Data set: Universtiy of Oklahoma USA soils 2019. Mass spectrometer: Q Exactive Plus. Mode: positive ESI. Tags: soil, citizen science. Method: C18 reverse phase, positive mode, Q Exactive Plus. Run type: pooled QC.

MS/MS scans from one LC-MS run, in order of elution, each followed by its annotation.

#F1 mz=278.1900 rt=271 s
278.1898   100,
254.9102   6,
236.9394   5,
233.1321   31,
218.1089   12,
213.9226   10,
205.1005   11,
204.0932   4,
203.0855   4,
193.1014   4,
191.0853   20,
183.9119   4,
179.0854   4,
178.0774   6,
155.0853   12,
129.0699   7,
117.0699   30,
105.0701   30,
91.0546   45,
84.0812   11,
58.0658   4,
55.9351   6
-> Composition C20H24N+; not identified further. Confidence 1.00.
Peak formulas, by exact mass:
  58.0658 C3H8N+
  84.0812 C5H10N+
  91.0546 C7H7+
  105.0701 C8H9+
  117.0699 C9H9+
  129.0699 C10H9+
  155.0853 C12H11+
  178.0774 C14H10+•
  179.0854 C14H11+ (C6H13N lost)
  191.0853 C15H11+ (C5H13N lost)
  193.1014 C15H13+ (C5H11N lost)
  218.1089 C17H14+•
  233.1321 C18H17+ (C2H7N lost)
  278.1898 C20H24N+ (precursor)

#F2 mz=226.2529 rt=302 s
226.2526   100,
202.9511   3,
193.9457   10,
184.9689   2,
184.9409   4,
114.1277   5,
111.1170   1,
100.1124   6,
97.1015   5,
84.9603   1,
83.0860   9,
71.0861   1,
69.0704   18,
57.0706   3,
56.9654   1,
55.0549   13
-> Ion C15H32N+, likely [M+H]+ of C15H31N; structure open. Confidence 0.94.
Peak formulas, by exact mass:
  55.0549 C4H7+
  57.0706 C4H9+
  69.0704 C5H9+
  71.0861 C5H11+
  83.0860 C6H11+
  97.1015 C7H13+
  100.1124 C6H14N+
  111.1170 C8H15+
  114.1277 C7H16N+
  226.2526 C15H32N+ (precursor)

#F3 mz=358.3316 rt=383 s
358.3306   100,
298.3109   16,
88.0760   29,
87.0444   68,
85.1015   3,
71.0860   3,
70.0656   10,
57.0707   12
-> Best ion formula, uncertain: C21H44NO3+. Confidence 0.52.
Peak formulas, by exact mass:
  57.0707 C4H9+
  70.0656 C4H8N+
  71.0860 C5H11+
  85.1015 C6H13+
  87.0444 C4H7O2+
  88.0760 C4H10NO+
  298.3109 C19H40NO+ (C2H4O2 lost)
  358.3306 C21H44NO3+ (precursor)
Possible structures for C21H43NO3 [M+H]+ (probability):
  CCCCCCCCCCCCCCCN(CCO)CCOC(C)=O (in silico) 0.10
  none of these 0.90

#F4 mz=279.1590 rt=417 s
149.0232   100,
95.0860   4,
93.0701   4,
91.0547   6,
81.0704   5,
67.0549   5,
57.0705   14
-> [M+H]+ of Dibutyl phthalate (C16H22O4); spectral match. CCCCOC(=O)c1ccccc1C(=O)OCCCC Stereochemistry is not determined.
Peak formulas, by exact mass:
  57.0705 C4H9+
  67.0549 C5H7+
  81.0704 C6H9+
  95.0860 C7H11+
  149.0232 C8H5O3+

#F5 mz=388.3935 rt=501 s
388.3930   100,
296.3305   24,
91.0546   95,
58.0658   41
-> Composition C27H50N+; not identified further. Confidence 1.00.
Peak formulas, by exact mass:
  58.0658 C3H8N+
  91.0546 C7H7+
  296.3305 C20H42N+ (C7H8 lost)
  388.3930 C27H50N+ (precursor)

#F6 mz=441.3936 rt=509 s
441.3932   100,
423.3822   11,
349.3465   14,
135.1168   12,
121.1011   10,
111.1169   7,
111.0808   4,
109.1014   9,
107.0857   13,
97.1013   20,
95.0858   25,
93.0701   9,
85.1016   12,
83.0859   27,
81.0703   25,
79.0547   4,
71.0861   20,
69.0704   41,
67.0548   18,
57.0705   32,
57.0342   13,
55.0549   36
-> Composition C27H53O4+; not identified further. Confidence 1.00.
Peak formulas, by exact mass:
  55.0549 C4H7+
  57.0342 C3H5O+
  57.0705 C4H9+
  67.0548 C5H7+
  69.0704 C5H9+
  71.0861 C5H11+
  79.0547 C6H7+
  81.0703 C6H9+
  83.0859 C6H11+
  85.1016 C6H13+
  93.0701 C7H9+
  95.0858 C7H11+
  97.1013 C7H13+
  107.0857 C8H11+
  109.1014 C8H13+
  111.0808 C7H11O+
  111.1169 C8H15+
  121.1011 C9H13+
  135.1168 C10H15+
  349.3465 C24H45O+ (C3H8O3 lost)
  423.3822 C27H51O3+ (H2O lost)
  441.3932 C27H53O4+ (precursor)

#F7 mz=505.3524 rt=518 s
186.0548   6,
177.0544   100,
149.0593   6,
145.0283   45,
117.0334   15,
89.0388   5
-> Composition C30H49O6+; not identified further. Likely class: Cinnamic acids and derivatives. Confidence 1.00.
Peak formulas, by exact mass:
  89.0388 C7H5+
  117.0334 C8H5O+
  145.0283 C9H5O2+
  149.0593 C9H9O2+
  177.0544 C10H9O3+

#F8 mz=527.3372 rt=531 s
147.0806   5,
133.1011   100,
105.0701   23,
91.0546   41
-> Best ion formula, uncertain: C32H47O6+. Confidence 0.78.
Peak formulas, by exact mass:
  91.0546 C7H7+
  105.0701 C8H9+
  133.1011 C10H13+
  147.0806 C10H11O+

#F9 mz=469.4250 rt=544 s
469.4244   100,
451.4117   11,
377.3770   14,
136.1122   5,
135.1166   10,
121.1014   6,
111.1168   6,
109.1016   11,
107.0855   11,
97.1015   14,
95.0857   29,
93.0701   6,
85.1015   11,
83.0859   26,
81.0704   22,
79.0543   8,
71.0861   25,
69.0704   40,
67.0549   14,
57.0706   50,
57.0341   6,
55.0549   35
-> Composition C29H57O4+; not identified further. Likely class: Glycerolipids. Confidence 0.99.
Peak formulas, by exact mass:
  55.0549 C4H7+
  57.0341 C3H5O+
  57.0706 C4H9+
  67.0549 C5H7+
  69.0704 C5H9+
  71.0861 C5H11+
  79.0543 C6H7+
  81.0704 C6H9+
  83.0859 C6H11+
  85.1015 C6H13+
  93.0701 C7H9+
  95.0857 C7H11+
  97.1015 C7H13+
  107.0855 C8H11+
  109.1016 C8H13+
  111.1168 C8H15+
  121.1014 C9H13+
  135.1166 C10H15+
  377.3770 C26H49O+ (C3H8O3 lost)
  469.4244 C29H57O4+ (precursor)

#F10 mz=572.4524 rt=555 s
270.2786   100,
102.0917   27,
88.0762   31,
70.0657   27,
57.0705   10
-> Precursor ion composition C32H62NO7+; no structure assigned.
Peak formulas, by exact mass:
  57.0705 C4H9+
  70.0657 C4H8N+
  88.0762 C4H10NO+
  102.0917 C5H12NO+
  270.2786 C17H36NO+

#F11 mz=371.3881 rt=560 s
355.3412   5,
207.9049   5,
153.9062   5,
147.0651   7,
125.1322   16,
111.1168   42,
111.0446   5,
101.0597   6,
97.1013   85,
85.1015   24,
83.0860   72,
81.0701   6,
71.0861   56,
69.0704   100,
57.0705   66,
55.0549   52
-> Ion C24H51O2+, likely [M+H]+ of C24H50O2; structure open. Confidence 0.80.
Peak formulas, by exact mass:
  55.0549 C4H7+
  57.0705 C4H9+
  69.0704 C5H9+
  71.0861 C5H11+
  81.0701 C6H9+
  83.0860 C6H11+
  85.1015 C6H13+
  97.1013 C7H13+
  111.1168 C8H15+
  125.1322 C9H17+
Possible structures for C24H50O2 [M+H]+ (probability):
  tetracosane-1,14-diol, CCCCCCCCCCC(O)CCCCCCCCCCCCCO 0.08
  tetracosane-1,15-diol, CCCCCCCCCC(O)CCCCCCCCCCCCCCO 0.05
  1,24-Tetracosanediol, OCCCCCCCCCCCCCCCCCCCCCCCCO 0.04
  tetracosane-1,12-diol, CCCCCCCCCCCCC(O)CCCCCCCCCCCO 0.04
  none of these 0.79

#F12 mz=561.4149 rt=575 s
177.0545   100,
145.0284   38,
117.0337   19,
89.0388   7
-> Best ion formula, uncertain: C34H57O6+. Confidence 0.87.
Peak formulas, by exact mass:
  89.0388 C7H5+
  117.0337 C8H5O+
  145.0284 C9H5O2+
  177.0545 C10H9O3+

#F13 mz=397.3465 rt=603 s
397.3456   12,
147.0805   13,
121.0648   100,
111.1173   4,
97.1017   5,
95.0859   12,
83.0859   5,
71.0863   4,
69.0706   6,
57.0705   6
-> Best ion formula, uncertain: C28H45O+. Confidence 0.81.
Peak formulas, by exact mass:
  57.0705 C4H9+
  69.0706 C5H9+
  71.0863 C5H11+
  83.0859 C6H11+
  95.0859 C7H11+
  97.1017 C7H13+
  111.1173 C8H15+
  121.0648 C8H9O+
  147.0805 C10H11O+
  397.3456 C28H45O+ (precursor)

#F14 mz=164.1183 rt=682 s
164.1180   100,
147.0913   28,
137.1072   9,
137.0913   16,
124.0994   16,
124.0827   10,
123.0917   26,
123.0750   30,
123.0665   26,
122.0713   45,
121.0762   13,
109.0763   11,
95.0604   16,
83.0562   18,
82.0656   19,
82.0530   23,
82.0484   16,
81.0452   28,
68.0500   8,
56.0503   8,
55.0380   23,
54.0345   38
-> Composition C9H14N3+; not identified further. Confidence 0.93.
Peak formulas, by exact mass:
  54.0345 C3H4N+
  56.0503 C3H6N+
  68.0500 C4H6N+ (C5H8N2 lost)
  81.0452 C4H5N2+ (C5H9N lost)
  82.0656 C5H8N+ (C4H6N2 lost)
  95.0604 C5H7N2+ (C4H7N lost)
  109.0763 C6H9N2+ (C3H5N lost)
  121.0762 C7H9N2+ (C2H5N lost)
  122.0713 C6H8N3+ (C3H6 lost)
  123.0917 C7H11N2+ (C2H3N lost)
  137.1072 C8H13N2+ (HCN lost)
  147.0913 C9H11N2+ (NH3 lost)
  164.1180 C9H14N3+ (precursor)

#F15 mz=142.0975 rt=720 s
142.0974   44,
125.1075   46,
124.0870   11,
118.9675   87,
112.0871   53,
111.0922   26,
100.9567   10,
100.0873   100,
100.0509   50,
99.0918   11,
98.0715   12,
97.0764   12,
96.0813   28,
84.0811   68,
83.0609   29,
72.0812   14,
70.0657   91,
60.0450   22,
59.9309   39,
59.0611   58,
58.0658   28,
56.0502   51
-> Composition C6H12N3O+; not identified further. Confidence 0.93.
Peak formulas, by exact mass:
  56.0502 C3H6N+ (C3H6N2O lost)
  58.0658 C3H8N+ (C3H4N2O lost)
  59.0611 C2H7N2+ (C4H5NO lost)
  60.0450 C2H6NO+ (C4H6N2 lost)
  70.0657 C4H8N+ (C2H4N2O lost)
  72.0812 C4H10N+ (C2H2N2O lost)
  83.0609 C4H7N2+ (C2H5NO lost)
  84.0811 C5H10N+ (CH2N2O lost)
  97.0764 C5H9N2+ (CH3NO lost)
  98.0715 C4H8N3+ (C2H4O lost)
  99.0918 C5H11N2+ (HNCO lost)
  100.0509 C3H6N3O+ (C3H6 lost)
  100.0873 C4H10N3+ (C2H2O lost)
  112.0871 C5H10N3+ (CH2O lost)
  124.0870 C6H10N3+ (H2O lost)
  142.0974 C6H12N3O+ (precursor)
